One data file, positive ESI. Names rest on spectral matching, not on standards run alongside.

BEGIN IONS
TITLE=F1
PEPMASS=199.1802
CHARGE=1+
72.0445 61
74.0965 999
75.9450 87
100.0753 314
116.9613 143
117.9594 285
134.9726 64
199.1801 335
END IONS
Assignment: Ion C11H23N2O+, likely [M+H]+ of C11H22N2O; structure open. Class: Organic carbonic acids and derivatives. Confidence 0.91. Observed at 4.0 min.
Fragment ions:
72.0445: C3H6NO+
74.0965: C4H12N+
100.0753: C5H10NO+
199.1801: C11H23N2O+ precursor
Ranked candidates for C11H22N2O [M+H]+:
3-cyclohexyl-1,1-diethylurea, CCN(CC)C(=O)NC1CCCCC1: 0.20
none of these: 0.80

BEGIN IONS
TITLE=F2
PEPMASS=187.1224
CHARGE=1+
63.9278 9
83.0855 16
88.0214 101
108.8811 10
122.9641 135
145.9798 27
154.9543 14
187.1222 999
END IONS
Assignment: Unassigned. Observed at 9.1 min.

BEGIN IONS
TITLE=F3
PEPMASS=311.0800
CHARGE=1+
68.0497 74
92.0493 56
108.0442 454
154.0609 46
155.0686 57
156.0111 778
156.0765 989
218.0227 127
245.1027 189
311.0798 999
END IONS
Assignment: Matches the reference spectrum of Sulfadimethoxine. Formula C12H14N4O4S, ion [M+H]+, structure COc1cc(NS(=O)(=O)c2ccc(N)cc2)nc(OC)n1. The spectrum does not separate it from Sulfadoxine (COc1ncnc(NS(=O)(=O)c2ccc(N)cc2)c1OC). Observed at 3.6 min.
Fragment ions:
92.0493: C6H6N+
108.0442: C6H6NO+
154.0609: C6H8N3O2+
156.0111: C6H6NO2S+
156.0765: C6H10N3O2+
218.0227: C6H8N3O4S+
245.1027: C12H13N4O2+
311.0798: C12H15N4O4S+ precursor

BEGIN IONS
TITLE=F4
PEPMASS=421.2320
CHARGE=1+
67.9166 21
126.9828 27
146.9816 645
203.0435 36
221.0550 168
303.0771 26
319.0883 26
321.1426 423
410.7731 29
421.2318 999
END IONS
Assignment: Ion C18H39NaO7P+, likely [M+Na]+ of C18H39O7P; structure open. Class: Organic phosphoric acids and derivatives. Confidence 1.00. Observed at 6.5 min.
Fragment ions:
146.9816: C2H5NaO4P+
203.0435: C6H13NaO4P+
221.0550: C6H15NaO5P+
321.1426: C12H27NaO6P+
421.2318: C18H39NaO7P+ precursor
Ranked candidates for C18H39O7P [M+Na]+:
Tri(butoxyethyl)phosphate, CCCCOCCOP(=O)(OCCOCCCC)OCCOCCCC: 0.17
none of these: 0.83

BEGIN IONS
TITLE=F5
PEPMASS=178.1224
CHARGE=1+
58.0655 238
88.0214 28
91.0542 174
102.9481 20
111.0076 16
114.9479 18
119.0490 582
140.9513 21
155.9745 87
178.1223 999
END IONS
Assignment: Composition C11H16NO+; not identified further. Confidence 1.00. Observed at 0.3 min.
Fragment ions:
58.0655: C3H8N+
91.0542: C7H7+
119.0490: C8H7O+
178.1223: C11H16NO+ precursor
Ranked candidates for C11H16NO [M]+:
(3-formylphenyl)methyl-trimethylazanium, C[N+](C)(C)Cc1cccc(C=O)c1: 0.24
(2-formylphenyl)methyl-trimethylazanium, C[N+](C)(C)Cc1ccccc1C=O: 0.24
trimethyl(phenacyl)azanium, C[N+](C)(C)CC(=O)c1ccccc1: 0.16
(4-formylphenyl)methyl-trimethylazanium, C[N+](C)(C)Cc1ccc(C=O)cc1: 0.04
none of these: 0.32

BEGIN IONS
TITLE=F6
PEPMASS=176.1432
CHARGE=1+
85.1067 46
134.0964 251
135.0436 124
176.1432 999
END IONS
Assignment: Composition C12H18N+; not identified further. Confidence 0.98. Observed at 4.1 min.
Fragment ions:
134.0964: C9H12N+
176.1432: C12H18N+ precursor

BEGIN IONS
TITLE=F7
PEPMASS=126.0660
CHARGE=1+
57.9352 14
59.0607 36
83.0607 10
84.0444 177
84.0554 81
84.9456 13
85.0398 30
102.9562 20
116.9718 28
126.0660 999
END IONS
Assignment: Ion C5H8N3O+, likely [M+H]+ of C5H7N3O; structure open. Confidence 0.98. Observed at 9.3 min.
Fragment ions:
59.0607: C2H7N2+
83.0607: C4H7N2+
84.0444: C4H6NO+
84.0554: C3H6N3+
85.0398: C3H5N2O+
126.0660: C5H8N3O+ precursor
Ranked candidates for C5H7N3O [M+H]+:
2-amino-4-hydroxy-6-methylpyrimidine, Cc1cc(O)nc(N)n1: 0.48
none of these: 0.52

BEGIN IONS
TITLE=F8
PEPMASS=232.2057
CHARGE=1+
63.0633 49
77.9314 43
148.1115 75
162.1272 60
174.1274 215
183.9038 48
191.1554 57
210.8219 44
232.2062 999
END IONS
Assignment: Composition C16H26N+; not identified further. Confidence 1.00. Observed at 8.6 min.
Fragment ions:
148.1115: C10H14N+
162.1272: C11H16N+
174.1274: C12H16N+
232.2062: C16H26N+ precursor

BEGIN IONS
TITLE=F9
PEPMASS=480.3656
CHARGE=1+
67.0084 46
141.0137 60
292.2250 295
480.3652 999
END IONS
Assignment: Composition C26H51NNaO5+; not identified further. Confidence 0.93. Observed at 7.4 min.
Fragment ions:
292.2250: C16H31NNaO2+
480.3652: C26H51NNaO5+ precursor

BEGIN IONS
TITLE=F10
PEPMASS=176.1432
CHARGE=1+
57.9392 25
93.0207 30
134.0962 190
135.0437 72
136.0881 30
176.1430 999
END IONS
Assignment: Composition C12H18N+; not identified further. Confidence 0.98. Observed at 6.2 min.
Fragment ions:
134.0962: C9H12N+
176.1430: C12H18N+ precursor

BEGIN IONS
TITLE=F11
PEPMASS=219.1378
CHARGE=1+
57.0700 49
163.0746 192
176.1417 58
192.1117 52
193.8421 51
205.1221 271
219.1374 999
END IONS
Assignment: Composition C14H19O2+; not identified further. Confidence 0.99. Observed at 5.0 min.
Fragment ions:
57.0700: C4H9+
163.0746: C10H11O2+
205.1221: C13H17O2+
219.1374: C14H19O2+ precursor

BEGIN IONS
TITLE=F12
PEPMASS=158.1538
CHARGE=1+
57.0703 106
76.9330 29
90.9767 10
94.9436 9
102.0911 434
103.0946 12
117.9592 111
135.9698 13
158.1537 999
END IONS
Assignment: Ion C9H20NO+, likely [M+H]+ of C9H19NO; structure open. Confidence 0.96. Observed at 4.6 min.
Fragment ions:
57.0703: C4H9+
102.0911: C5H12NO+
158.1537: C9H20NO+ precursor

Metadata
Mass spectrometer: Q Exactive
Study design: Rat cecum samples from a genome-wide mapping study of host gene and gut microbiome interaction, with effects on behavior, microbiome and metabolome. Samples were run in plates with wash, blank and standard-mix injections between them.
Run type: blank
Method: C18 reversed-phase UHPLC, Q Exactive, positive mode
Study: SEED - Rat Cecum
